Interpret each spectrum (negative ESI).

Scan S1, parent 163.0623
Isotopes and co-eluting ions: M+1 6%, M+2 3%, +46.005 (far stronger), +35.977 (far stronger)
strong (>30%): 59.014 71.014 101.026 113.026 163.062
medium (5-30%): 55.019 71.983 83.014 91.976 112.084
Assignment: Ion formula C6H11O5-; adduct and structure open. Confidence 0.92. It comes off at 397 s. Collision energy 53.
Annotated peaks: 163.062: C6H11O5- (precursor) | 113.026: C5H5O3- loss of CH6O2 | 101.026: C4H5O3- loss of C2H6O2 | 83.014: C4H3O2- loss of C2H8O3 | 71.014: C3H3O2- loss of C3H8O3 | 59.014: C2H3O2- loss of C4H8O3 | 55.019: C3H3O- loss of C3H8O4

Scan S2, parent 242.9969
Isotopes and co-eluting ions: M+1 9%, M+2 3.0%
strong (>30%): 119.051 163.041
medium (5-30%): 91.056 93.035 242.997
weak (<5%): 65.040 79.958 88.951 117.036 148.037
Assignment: Likely formula C9H8O6S ([M-H]-, ion C9H7O6S-). Class: Cinnamic acids and derivatives. Confidence 0.99. It comes off at 193 s. Collision energy 53.
Candidates for C9H8O6S [M-H]-, with the chance of each: 4-Hydroxycinnamic acid sulfate, O=C(O)C=Cc1ccc(OS(=O)(=O)O)cc1 0.20 | 3-(2-sulfooxyphenyl)prop-2-enoic acid, O=C(O)C=Cc1ccccc1OS(=O)(=O)O 0.08 | 3-Hydroxycinnamate sulfate, O=C(O)C=Cc1cccc(OS(=O)(=O)O)c1 0.03 | other 0.69
Annotated peaks: 242.997: C9H7O6S- (precursor) | 163.041: C9H7O3- loss of SO3 | 119.051: C8H7O- loss of CO5S | 93.035: C6H5O- loss of C3H2O5S | 91.056: C7H7- loss of C2O6S

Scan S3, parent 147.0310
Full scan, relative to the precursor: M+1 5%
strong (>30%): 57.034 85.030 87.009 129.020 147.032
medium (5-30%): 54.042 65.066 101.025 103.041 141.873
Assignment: Ion formula C5H7O5-; adduct and structure open. Confidence 0.92. It comes off at 277 s. Collision energy 53.
Annotated peaks: 147.032: C5H7O5- (precursor) | 129.020: C5H5O4- loss of H2O | 103.041: C4H7O3- loss of CO2 | 101.025: C4H5O3- loss of CH2O2 | 87.009: C3H3O3- loss of C2H4O2 | 85.030: C4H5O2- loss of CH2O3 | 57.034: C3H5O- loss of C2H2O4

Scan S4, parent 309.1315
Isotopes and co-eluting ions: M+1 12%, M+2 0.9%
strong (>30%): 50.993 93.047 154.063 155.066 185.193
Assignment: Ion formula C12H17N6O4-; adduct and structure open. Class: Carboxylic acids and derivatives. Another ion of the same compound would help confirm this. Confidence 0.91. It comes off at 968 s. Collision energy 53.
Annotated peaks: 154.063: C6H8N3O2- loss of C6H9N3O2 | 93.047: C5H5N2-

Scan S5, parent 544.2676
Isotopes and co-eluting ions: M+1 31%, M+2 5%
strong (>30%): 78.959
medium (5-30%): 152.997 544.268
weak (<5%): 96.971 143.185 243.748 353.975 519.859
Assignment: Likely formula C26H44NO9P ([M-H]-, ion C26H43NO9P-). Confidence 0.96. It comes off at 493 s. Collision energy 53.
Annotated peaks: 544.268: C26H43NO9P- (precursor) | 152.997: C3H6O5P- | 78.959: O3P-

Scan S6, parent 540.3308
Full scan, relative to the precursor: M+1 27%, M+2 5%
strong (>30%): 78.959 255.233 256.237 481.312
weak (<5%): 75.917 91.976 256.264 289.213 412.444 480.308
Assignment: Level 3: LPC 16:0 | C24H50NO7P | [M+HCOO]-. The spectrum gives chain length, not branching or attachment site. It comes off at 545 s. Collision energy 53.
Annotated peaks: 255.233: C16H31O2- | 78.959: O3P-

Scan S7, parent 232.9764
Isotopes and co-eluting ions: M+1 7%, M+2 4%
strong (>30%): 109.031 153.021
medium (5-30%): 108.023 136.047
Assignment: Ion formula C7H5O7S-; adduct and structure open. Class: Organic sulfuric acids and derivatives. Confidence 0.96. It comes off at 377 s. Collision energy 53.
Annotated peaks: 153.021: C7H5O4- loss of SO3 | 109.031: C6H5O2- loss of CO5S | 108.023: C6H4O2-•

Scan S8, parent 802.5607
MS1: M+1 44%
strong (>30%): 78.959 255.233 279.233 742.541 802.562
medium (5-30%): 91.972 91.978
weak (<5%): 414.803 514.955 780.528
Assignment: Head-group and chain ions give phosphatidylcholine: PC 16:0_18:2, C42H80NO8P, [M+HCOO]-. It comes off at 499 s. Collision energy 53.
Annotated peaks: 802.562: C43H81NO10P- (precursor) | 742.541: C41H77NO8P- loss of C2H4O2 | 279.233: C18H31O2- | 255.233: C16H31O2- | 78.959: O3P-

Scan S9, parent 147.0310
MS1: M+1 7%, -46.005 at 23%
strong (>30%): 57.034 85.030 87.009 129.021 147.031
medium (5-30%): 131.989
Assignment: Ion formula C5H7O5-; adduct and structure open. Confidence 0.92. It comes off at 393 s. Collision energy 53.
Annotated peaks: 147.031: C5H7O5- (precursor) | 129.021: C5H5O4- loss of H2O | 87.009: C3H3O3- loss of C2H4O2 | 85.030: C4H5O2- loss of CH2O3 | 57.034: C3H5O- loss of C2H2O4

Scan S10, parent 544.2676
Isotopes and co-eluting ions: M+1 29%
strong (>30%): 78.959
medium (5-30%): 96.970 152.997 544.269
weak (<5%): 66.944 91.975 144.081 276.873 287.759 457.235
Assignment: Lipid LPS 20:4 (C26H44NO9P, [M-H]-); chains and positions are not fixed. Confidence 0.91. It comes off at 523 s. Collision energy 53.
Annotated peaks: 544.269: C26H43NO9P- (precursor) | 152.997: C3H6O5P- | 96.970: H2O4P- | 78.959: O3P-

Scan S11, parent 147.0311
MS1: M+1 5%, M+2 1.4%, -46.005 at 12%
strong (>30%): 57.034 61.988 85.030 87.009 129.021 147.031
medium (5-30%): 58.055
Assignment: Ion formula C5H7O5-; adduct and structure open. Confidence 0.92. It comes off at 370 s. Collision energy 53.
Annotated peaks: 147.031: C5H7O5- (precursor) | 129.021: C5H5O4- loss of H2O | 87.009: C3H3O3- loss of C2H4O2 | 85.030: C4H5O2- loss of CH2O3 | 57.034: C3H5O- loss of C2H2O4

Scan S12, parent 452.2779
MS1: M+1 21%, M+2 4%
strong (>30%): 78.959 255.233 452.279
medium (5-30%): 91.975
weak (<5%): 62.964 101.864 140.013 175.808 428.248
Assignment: LPE 16:0, C21H44NO7P, [M-H]-; lysophosphatidylethanolamine by its class-specific fragments. It comes off at 476 s. Collision energy 53.
Annotated peaks: 452.279: C21H43NO7P- (precursor) | 255.233: C16H31O2- loss of C5H12NO5P | 78.959: O3P-

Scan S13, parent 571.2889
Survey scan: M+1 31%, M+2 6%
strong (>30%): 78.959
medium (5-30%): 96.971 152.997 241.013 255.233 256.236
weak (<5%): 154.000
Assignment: lysophosphatidylinositol; LPI 16:0; C25H49O12P; [M-H]-. The spectrum gives chain length, not branching or attachment site. It comes off at 486 s. Collision energy 53.
Annotated peaks: 255.233: C16H31O2- | 241.013: C6H10O8P- | 152.997: C3H6O5P- | 78.959: O3P-

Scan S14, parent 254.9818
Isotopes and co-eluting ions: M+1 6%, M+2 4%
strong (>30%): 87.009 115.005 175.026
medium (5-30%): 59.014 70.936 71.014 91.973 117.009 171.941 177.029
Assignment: Likely formula C6H8O9S ([M-H]-, ion C6H7O9S-). Confidence 0.96. It comes off at 297 s. Collision energy 53.
Candidates for C6H8O9S [M-H]-, with the chance of each: ascorbic acid 2-sulfate, O=C1OC(C(O)CO)C(O)=C1OS(=O)(=O)O 0.43 | Ascorbic acid 3-sulfate, O=C1OC(C(O)CO)C(OS(=O)(=O)O)=C1O 0.20 | other 0.37
Annotated peaks: 175.026: C6H7O6- loss of SO3 | 87.009: C3H3O3- loss of C3H4O6S | 71.014: C3H3O2- loss of C3H4O7S | 59.014: C2H3O2- loss of C4H4O7S

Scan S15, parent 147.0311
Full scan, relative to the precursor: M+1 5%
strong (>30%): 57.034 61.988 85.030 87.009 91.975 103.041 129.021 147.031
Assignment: Ion formula C5H7O5-; adduct and structure open. Confidence 0.92. It comes off at 347 s. Collision energy 53.
Annotated peaks: 147.031: C5H7O5- (precursor) | 103.041: C4H7O3- loss of CO2 | 87.009: C3H3O3- loss of C2H4O2 | 85.030: C4H5O2- loss of CH2O3 | 57.034: C3H5O- loss of C2H2O4

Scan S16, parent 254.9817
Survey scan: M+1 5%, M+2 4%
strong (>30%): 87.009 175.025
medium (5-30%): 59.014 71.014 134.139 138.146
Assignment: Likely formula C6H8O9S ([M-H]-, ion C6H7O9S-). Confidence 0.93. It comes off at 291 s. Collision energy 53.
Candidates for C6H8O9S [M-H]-, with the chance of each: ascorbic acid 2-sulfate, O=C1OC(C(O)CO)C(O)=C1OS(=O)(=O)O 0.43 | Ascorbic acid 3-sulfate, O=C1OC(C(O)CO)C(OS(=O)(=O)O)=C1O 0.20 | other 0.37
Annotated peaks: 175.025: C6H7O6- loss of SO3 | 87.009: C3H3O3- loss of C3H4O6S | 71.014: C3H3O2- loss of C3H4O7S | 59.014: C2H3O2- loss of C4H4O7S

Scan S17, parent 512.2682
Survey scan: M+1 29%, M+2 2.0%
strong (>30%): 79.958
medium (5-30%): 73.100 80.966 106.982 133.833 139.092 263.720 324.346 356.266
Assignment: Likely formula C26H43NO7S ([M-H]-, ion C26H42NO7S-). Class: Steroids and steroid derivatives. Confidence 0.96. It comes off at 354 s. Collision energy 53.
Candidates for C26H43NO7S [M-H]-, with the chance of each: CC(C=CC(=O)NCCS(=O)(=O)O)C1CCC2C3C(O)C(O)C4CC(O)CCC4(C)C3CCC12C 0.09 | CC(CCC(=O)NCCS(=O)(=O)O)C1CCC2C3C(O)C=C4CC(O)CCC4(C)C3CC(O)C12C (in silico) 0.04 | other 0.87
Annotated peaks: 80.966: HO3S-

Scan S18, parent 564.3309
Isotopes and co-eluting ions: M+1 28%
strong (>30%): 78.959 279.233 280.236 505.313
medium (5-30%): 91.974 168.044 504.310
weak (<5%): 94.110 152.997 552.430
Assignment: lysophosphatidylcholine; LPC 18:2; C26H50NO7P; [M+HCOO]-. It comes off at 545 s. Collision energy 53.
Annotated peaks: 504.310: C25H47NO7P- loss of C2H4O2 | 279.233: C18H31O2- | 168.044: C4H11NO4P- | 78.959: O3P-

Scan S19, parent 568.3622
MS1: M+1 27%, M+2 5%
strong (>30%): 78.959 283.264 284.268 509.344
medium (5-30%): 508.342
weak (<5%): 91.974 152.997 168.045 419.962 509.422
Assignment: Lipid: LPC 18:0 (C26H54NO7P, [M+HCOO]-). It comes off at 542 s. Collision energy 53.
Annotated peaks: 508.342: C25H51NO7P- loss of C2H4O2 | 283.264: C18H35O2- | 78.959: O3P-

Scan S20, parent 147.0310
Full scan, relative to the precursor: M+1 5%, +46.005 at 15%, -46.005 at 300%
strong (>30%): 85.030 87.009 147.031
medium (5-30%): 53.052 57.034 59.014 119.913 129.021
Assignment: Ion formula C5H7O5-; adduct and structure open. Confidence 0.92. It comes off at 617 s. Collision energy 53.
Annotated peaks: 147.031: C5H7O5- (precursor) | 87.009: C3H3O3- loss of C2H4O2 | 85.030: C4H5O2- loss of CH2O3 | 59.014: C2H3O2- loss of C3H4O3 | 57.034: C3H5O- loss of C2H2O4

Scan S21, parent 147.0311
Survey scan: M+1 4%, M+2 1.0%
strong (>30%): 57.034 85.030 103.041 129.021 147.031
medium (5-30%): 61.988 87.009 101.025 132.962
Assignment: Ion formula C5H7O5-; adduct and structure open. Confidence 0.92. It comes off at 254 s. Collision energy 53.
Annotated peaks: 147.031: C5H7O5- (precursor) | 129.021: C5H5O4- loss of H2O | 103.041: C4H7O3- loss of CO2 | 101.025: C4H5O3- loss of CH2O2 | 87.009: C3H3O3- loss of C2H4O2 | 85.030: C4H5O2- loss of CH2O3 | 57.034: C3H5O- loss of C2H2O4

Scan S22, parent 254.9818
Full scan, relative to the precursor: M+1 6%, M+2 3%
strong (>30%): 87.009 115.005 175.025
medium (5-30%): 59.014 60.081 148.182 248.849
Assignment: Likely formula C6H8O9S ([M-H]-, ion C6H7O9S-). Confidence 0.94. It comes off at 317 s. Collision energy 53.
Candidates for C6H8O9S [M-H]-, with the chance of each: ascorbic acid 2-sulfate, O=C1OC(C(O)CO)C(O)=C1OS(=O)(=O)O 0.43 | Ascorbic acid 3-sulfate, O=C1OC(C(O)CO)C(OS(=O)(=O)O)=C1O 0.20 | other 0.37
Annotated peaks: 175.025: C6H7O6- loss of SO3 | 87.009: C3H3O3- loss of C3H4O6S | 59.014: C2H3O2- loss of C4H4O7S

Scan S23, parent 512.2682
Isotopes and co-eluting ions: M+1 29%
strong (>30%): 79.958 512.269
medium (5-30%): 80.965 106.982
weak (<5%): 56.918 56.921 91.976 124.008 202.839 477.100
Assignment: Likely formula C26H43NO7S ([M-H]-, ion C26H42NO7S-). Class: Steroids and steroid derivatives. Confidence 0.99. It comes off at 396 s. Collision energy 53.
Candidates for C26H43NO7S [M-H]-, with the chance of each: CC(C=CC(=O)NCCS(=O)(=O)O)C1CCC2C3C(O)C(O)C4CC(O)CCC4(C)C3CCC12C 0.09 | CC(CCC(=O)NCCS(=O)(=O)O)C1CCC2C3C(O)C=C4CC(O)CCC4(C)C3CC(O)C12C (in silico) 0.04 | other 0.87
Annotated peaks: 512.269: C26H42NO7S- (precursor) | 124.008: C2H6NO3S- | 106.982: C2H3O3S- | 80.965: HO3S-

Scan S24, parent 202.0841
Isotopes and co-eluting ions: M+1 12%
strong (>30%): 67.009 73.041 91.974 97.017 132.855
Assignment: Not annotated. It comes off at 827 s. Collision energy 53.

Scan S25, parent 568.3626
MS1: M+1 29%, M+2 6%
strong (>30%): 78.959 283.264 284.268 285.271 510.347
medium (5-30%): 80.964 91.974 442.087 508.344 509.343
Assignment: Fragments are those of a lysophosphatidylcholine. Mass fits LPC 18:0, C26H54NO7P, as [M+HCOO]-. Branching and the place of the chain on the backbone are not determined. It comes off at 546 s. Collision energy 53.
Annotated peaks: 508.344: C25H51NO7P- loss of C2H4O2 | 78.959: O3P-

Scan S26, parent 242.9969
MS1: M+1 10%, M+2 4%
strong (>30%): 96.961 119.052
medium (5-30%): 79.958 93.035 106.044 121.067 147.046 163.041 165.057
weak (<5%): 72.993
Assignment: Likely formula C9H8O6S ([M-H]-, ion C9H7O6S-). Confidence 0.94. It comes off at 177 s. Collision energy 53.
Candidates for C9H8O6S [M-H]-, with the chance of each: sulfo (E)-3-(2-hydroxyphenyl)prop-2-enoate, O=C(C=Cc1ccccc1O)OS(=O)(=O)O 0.18 | 3-phenyl-2-sulfooxyprop-2-enoic acid, O=C(O)C(=Cc1ccccc1)OS(=O)(=O)O 0.10 | sulfo (E)-3-(4-hydroxyphenyl)prop-2-enoate, O=C(C=Cc1ccc(O)cc1)OS(=O)(=O)O (in silico) 0.06 | 3-Hydroxycinnamate sulfate, O=C(O)C=Cc1cccc(OS(=O)(=O)O)c1 0.04 | 3-(2-sulfooxyphenyl)prop-2-enoic acid, O=C(O)C=Cc1ccccc1OS(=O)(=O)O 0.03 | other 0.59
Annotated peaks: 163.041: C9H7O3- loss of SO3 | 147.046: C9H7O2- loss of O4S | 119.052: C8H7O- loss of CO5S | 96.961: HO4S- loss of C9H6O2 | 93.035: C6H5O- loss of C3H2O5S | 72.993: C2HO3- loss of C7H6O3S

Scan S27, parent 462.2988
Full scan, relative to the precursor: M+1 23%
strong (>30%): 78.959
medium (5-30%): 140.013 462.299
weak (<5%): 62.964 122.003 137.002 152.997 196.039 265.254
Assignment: Likely formula C23H46NO6P ([M-H]-, ion C23H45NO6P-). Class: Glycerophospholipids. Confidence 0.97. It comes off at 469 s. Collision energy 53.
Annotated peaks: 462.299: C23H45NO6P- (precursor) | 140.013: C2H7NO4P- | 78.959: O3P-

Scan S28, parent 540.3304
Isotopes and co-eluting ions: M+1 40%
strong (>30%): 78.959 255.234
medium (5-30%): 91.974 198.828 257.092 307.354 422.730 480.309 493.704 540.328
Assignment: LPC 16:0, C24H50NO7P, [M+HCOO]-; lysophosphatidylcholine by its class-specific fragments. Branching and the place of the chain on the backbone are not determined. It comes off at 568 s. Collision energy 53.
Annotated peaks: 540.328: C25H51NO9P- (precursor) | 255.234: C16H31O2- | 78.959: O3P-

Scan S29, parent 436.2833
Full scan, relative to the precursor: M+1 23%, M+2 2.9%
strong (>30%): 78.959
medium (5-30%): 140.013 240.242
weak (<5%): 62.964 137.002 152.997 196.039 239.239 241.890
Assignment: Likely formula C21H44NO6P ([M-H]-, ion C21H43NO6P-). Confidence 1.00. It comes off at 476 s. Collision energy 53.
Annotated peaks: 140.013: C2H7NO4P- | 78.959: O3P-

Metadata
Organism: Rattus norvegicus
Acquired on: Thermo Q Exactive Orbitrap
Time: 3 weeks treatment
Treatment: fluoxetine
Material: serum
Dose: 15 mg/kg/day
Health: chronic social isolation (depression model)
Run details: group: Chronic social isolation
Data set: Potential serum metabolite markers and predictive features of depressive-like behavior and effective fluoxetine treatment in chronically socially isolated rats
